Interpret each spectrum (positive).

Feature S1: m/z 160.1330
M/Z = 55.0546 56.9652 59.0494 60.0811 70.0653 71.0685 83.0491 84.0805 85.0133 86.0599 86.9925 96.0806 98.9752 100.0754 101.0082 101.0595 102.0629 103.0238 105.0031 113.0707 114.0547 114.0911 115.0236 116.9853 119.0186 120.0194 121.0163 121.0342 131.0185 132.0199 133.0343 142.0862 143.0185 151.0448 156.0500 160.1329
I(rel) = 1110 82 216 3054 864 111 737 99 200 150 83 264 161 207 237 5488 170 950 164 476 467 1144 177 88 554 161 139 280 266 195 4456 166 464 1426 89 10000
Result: The ion is C8H18NO2+. Confidence 1.00. Retention time: 0.3 min.
Peaks: 160.1329: precursor; 114.0911: C6H12NO+ (C2H6O lost); 101.0595: C5H9O2+ (C3H9N lost); 96.0806: C6H10N+ (C2H8O2 lost); 83.0491: C5H7O+ (C3H11NO lost); 70.0653: C4H8N+ (C4H10O2 lost); 60.0811: C3H10N+; 55.0546: C4H7+

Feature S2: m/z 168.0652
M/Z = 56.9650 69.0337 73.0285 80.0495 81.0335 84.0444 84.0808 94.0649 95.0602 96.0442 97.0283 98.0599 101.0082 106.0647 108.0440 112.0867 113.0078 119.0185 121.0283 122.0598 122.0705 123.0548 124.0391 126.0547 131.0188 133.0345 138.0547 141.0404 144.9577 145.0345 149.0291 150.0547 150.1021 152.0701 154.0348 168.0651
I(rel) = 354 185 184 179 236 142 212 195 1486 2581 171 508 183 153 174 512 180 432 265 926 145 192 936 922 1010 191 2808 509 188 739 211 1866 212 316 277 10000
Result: The ion is C8H10NO3+. Confidence 1.00. Retention time: 0.3 min.
Peaks: 168.0651: precursor; 150.0547: C8H8NO2+ (H2O lost); 138.0547: C7H8NO2+ (CH2O lost); 126.0547: C6H8NO2+ (C2H2O lost); 124.0391: C6H6NO2+ (C2H4O lost); 122.0598: C7H8NO+ (CH2O2 lost); 121.0283: C7H5O2+ (CH5NO lost); 108.0440: C6H6NO+ (C2H4O2 lost); 106.0647: C7H8N+ (CH2O3 lost); 98.0599: C5H8NO+ (C3H2O2 lost); 97.0283: C5H5O2+ (C3H5NO lost); 96.0442: C5H6NO+ (C3H4O2 lost); 94.0649: C6H8N+ (C2H2O3 lost); 84.0808: C5H10N+ (C3O3 lost); 84.0444: C4H6NO+ (C4H4O2 lost); 81.0335: C5H5O+ (C3H5NO2 lost); 80.0495: C5H6N+ (C3H4O3 lost); 73.0285: C3H5O2+ (C5H5NO lost); 69.0337: C4H5O+ (C4H5NO2 lost)

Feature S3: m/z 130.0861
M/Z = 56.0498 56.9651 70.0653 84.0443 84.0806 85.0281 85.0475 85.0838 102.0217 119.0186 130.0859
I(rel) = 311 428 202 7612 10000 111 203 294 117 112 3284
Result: The ion is C6H12NO2+. Likely class: Carboxylic acids and derivatives. May be an in-source fragment. Confidence 1.00. Retention time: 0.3 min.
Peaks: 130.0859: precursor; 84.0806: C5H10N+ (CH2O2 lost); 84.0443: C4H6NO+ (C2H6O lost)

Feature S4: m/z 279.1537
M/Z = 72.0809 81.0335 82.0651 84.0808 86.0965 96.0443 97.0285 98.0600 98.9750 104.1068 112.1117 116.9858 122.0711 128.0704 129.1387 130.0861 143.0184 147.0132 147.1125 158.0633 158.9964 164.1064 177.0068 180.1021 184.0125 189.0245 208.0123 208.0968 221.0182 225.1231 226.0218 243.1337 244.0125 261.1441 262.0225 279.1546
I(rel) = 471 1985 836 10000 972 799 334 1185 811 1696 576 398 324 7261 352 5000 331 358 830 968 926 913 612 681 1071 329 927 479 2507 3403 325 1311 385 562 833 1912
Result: Likely formula C11H22N2O6 ([M+H]+, ion C11H23N2O6+). Confidence 0.96. Retention time: 0.2 min.
Chance of each structure for C11H22N2O6 [M+H]+: NC(CCCCNCC(=O)C(O)C(O)CO)C(=O)O (0.40); NC(CCCCNCC1(O)OCC(O)C1O)C(=O)O (0.23); something else (0.37)
Peaks: 279.1546: precursor; 261.1441: C11H21N2O5+ (H2O lost); 243.1337: C11H19N2O4+ (2 H2O lost); 225.1231: C11H17N2O3+ (3 H2O lost); 208.0968: C11H14NO3+ (H9NO3 lost); 180.1021: C10H14NO2+ (CH9NO4 lost); 164.1064: C10H14NO+; 147.1125: C6H15N2O2+; 130.0861: C6H12NO2+; 128.0704: C6H10NO2+; 112.1117: C7H14N+; 104.1068: C5H14NO+; 98.0600: C5H8NO+; 96.0443: C5H6NO+; 86.0965: C5H12N+; 84.0808: C5H10N+; 82.0651: C5H8N+; 81.0335: C5H5O+; 72.0809: C4H10N+

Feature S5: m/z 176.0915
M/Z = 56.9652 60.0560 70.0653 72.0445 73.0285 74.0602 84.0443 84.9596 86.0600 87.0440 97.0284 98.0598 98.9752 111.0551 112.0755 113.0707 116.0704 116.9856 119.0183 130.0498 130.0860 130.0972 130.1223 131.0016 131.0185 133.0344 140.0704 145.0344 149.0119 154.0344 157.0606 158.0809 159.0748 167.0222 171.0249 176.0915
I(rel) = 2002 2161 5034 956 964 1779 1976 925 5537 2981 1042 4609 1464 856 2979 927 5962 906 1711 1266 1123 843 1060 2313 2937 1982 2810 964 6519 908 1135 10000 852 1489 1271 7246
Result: The ion is C7H14NO4+. Confidence 0.99. Retention time: 0.3 min.
Peaks: 176.0915: precursor; 158.0809: C7H12NO3+ (H2O lost); 140.0704: C7H10NO2+ (2 H2O lost); 130.0860: C6H12NO2+ (CH2O2 lost); 130.0498: C5H8NO3+ (C2H6O lost); 116.0704: C5H10NO2+ (C2H4O2 lost); 112.0755: C6H10NO+ (CH2O2 + H2O lost); 98.0598: C5H8NO+ (C2H6O3 lost); 97.0284: C5H5O2+ (C2H9NO2 lost); 87.0440: C4H7O2+ (C3H7NO2 lost); 86.0600: C4H8NO+ (C3H6O3 lost); 84.0443: C4H6NO+ (C3H8O3 lost); 74.0602: C3H8NO+; 73.0285: C3H5O2+; 72.0445: C3H6NO+; 70.0653: C4H8N+

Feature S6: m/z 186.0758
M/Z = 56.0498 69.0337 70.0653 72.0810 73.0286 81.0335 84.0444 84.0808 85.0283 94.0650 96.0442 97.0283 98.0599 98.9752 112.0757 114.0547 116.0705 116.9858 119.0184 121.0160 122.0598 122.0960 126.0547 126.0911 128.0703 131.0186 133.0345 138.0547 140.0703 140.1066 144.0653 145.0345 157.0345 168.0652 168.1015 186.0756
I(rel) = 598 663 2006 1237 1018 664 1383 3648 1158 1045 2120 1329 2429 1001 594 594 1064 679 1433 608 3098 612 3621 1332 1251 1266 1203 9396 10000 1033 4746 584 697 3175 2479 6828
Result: The ion is C8H12NO4+. Confidence 1.00. Retention time: 0.3 min.
Peaks: 186.0756: precursor; 168.0652: C8H10NO3+ (H2O lost); 144.0653: C6H10NO3+ (C2H2O lost); 140.0703: C7H10NO2+ (CH2O2 lost); 138.0547: C7H8NO2+ (CH4O2 lost); 128.0703: C6H10NO2+ (C2H2O2 lost); 126.0547: C6H8NO2+ (C2H4O2 lost); 122.0598: C7H8NO+ (CH2O2 + H2O lost); 116.0705: C5H10NO2+ (C3H2O2 lost); 114.0547: C5H8NO2+ (C3H4O2 lost); 112.0757: C6H10NO+ (C2H2O3 lost); 98.0599: C5H8NO+ (C3H4O3 lost); 97.0283: C5H5O2+ (C3H7NO2 lost); 96.0442: C5H6NO+ (C3H6O3 lost); 94.0650: C6H8N+ (C2H4O4 lost); 85.0283: C4H5O2+; 84.0808: C5H10N+; 84.0444: C4H6NO+; 81.0335: C5H5O+; 73.0286: C3H5O2+; 72.0810: C4H10N+; 70.0653: C4H8N+; 69.0337: C4H5O+; 56.0498: C3H6N+

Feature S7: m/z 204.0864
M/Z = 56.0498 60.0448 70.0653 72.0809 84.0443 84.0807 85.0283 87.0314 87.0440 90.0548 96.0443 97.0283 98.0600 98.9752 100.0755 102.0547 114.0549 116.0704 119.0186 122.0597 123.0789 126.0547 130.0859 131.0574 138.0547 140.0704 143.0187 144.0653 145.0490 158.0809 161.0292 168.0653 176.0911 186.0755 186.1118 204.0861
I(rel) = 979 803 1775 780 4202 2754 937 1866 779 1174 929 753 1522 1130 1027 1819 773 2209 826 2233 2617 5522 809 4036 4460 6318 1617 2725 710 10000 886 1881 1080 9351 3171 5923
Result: The ion is C8H14NO5+. Confidence 1.00. Retention time: 0.3 min.
Peaks: 204.0861: precursor; 186.0755: C8H12NO4+ (H2O lost); 176.0911: C7H14NO4+ (CO lost); 168.0653: C8H10NO3+ (2 H2O lost); 158.0809: C7H12NO3+ (CH2O2 lost); 145.0490: C6H9O4+ (C2H5NO lost); 144.0653: C6H10NO3+ (C2H4O2 lost); 140.0704: C7H10NO2+ (CH2O2 + H2O lost); 138.0547: C7H8NO2+ (CH6O3 lost); 130.0859: C6H12NO2+ (C2H2O3 lost); 126.0547: C6H8NO2+ (C2H6O3 lost); 122.0597: C7H8NO+ (CH6O4 lost); 116.0704: C5H10NO2+ (C3H4O3 lost); 114.0549: C5H8NO2+ (C3H6O3 lost); 102.0547: C4H8NO2+; 100.0755: C5H10NO+; 98.0600: C5H8NO+; 97.0283: C5H5O2+; 96.0443: C5H6NO+; 90.0548: C3H8NO2+; 87.0440: C4H7O2+; 85.0283: C4H5O2+; 84.0807: C5H10N+; 84.0443: C4H6NO+; 72.0809: C4H10N+; 70.0653: C4H8N+; 60.0448: C2H6NO+; 56.0498: C3H6N+

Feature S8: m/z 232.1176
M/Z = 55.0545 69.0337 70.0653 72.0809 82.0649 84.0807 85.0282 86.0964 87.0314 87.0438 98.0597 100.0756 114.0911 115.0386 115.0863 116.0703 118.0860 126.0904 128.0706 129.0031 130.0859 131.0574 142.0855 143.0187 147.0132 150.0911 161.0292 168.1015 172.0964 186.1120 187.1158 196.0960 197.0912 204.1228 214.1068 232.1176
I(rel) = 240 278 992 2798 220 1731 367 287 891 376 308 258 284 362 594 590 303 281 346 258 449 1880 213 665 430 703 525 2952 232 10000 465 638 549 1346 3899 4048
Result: The ion is C10H18NO5+. Likely class: Carboxylic acids and derivatives. Confidence 0.99. Retention time: 0.3 min.
Peaks: 232.1176: precursor; 214.1068: C10H16NO4+ (H2O lost); 204.1228: C9H18NO4+ (CO lost); 196.0960: C10H14NO3+ (2 H2O lost); 186.1120: C9H16NO3+ (CH2O2 lost); 168.1015: C9H14NO2+ (CH2O2 + H2O lost); 150.0911: C9H12NO+ (CH6O4 lost); 130.0859: C6H12NO2+; 116.0703: C5H10NO2+; 84.0807: C5H10N+; 72.0809: C4H10N+; 70.0653: C4H8N+

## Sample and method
Organism or sample type: Mus musculus
MS platform: Q Exactive
Study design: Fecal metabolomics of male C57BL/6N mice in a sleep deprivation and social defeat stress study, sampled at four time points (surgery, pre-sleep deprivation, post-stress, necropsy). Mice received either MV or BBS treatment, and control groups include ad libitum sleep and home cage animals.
This injection: extract: methanol-water (1:1); latitude and longitude as deposited: 42.06 N, 87.67 W; sleep: sleep deprivation; method: C18 reverse phase, positive mode, Q Exactive; strain: C57BL/6N; treatment: BBS (control); material: stool; time: pre sleep deprivation
Title: ONR Primary - Stool
MassIVE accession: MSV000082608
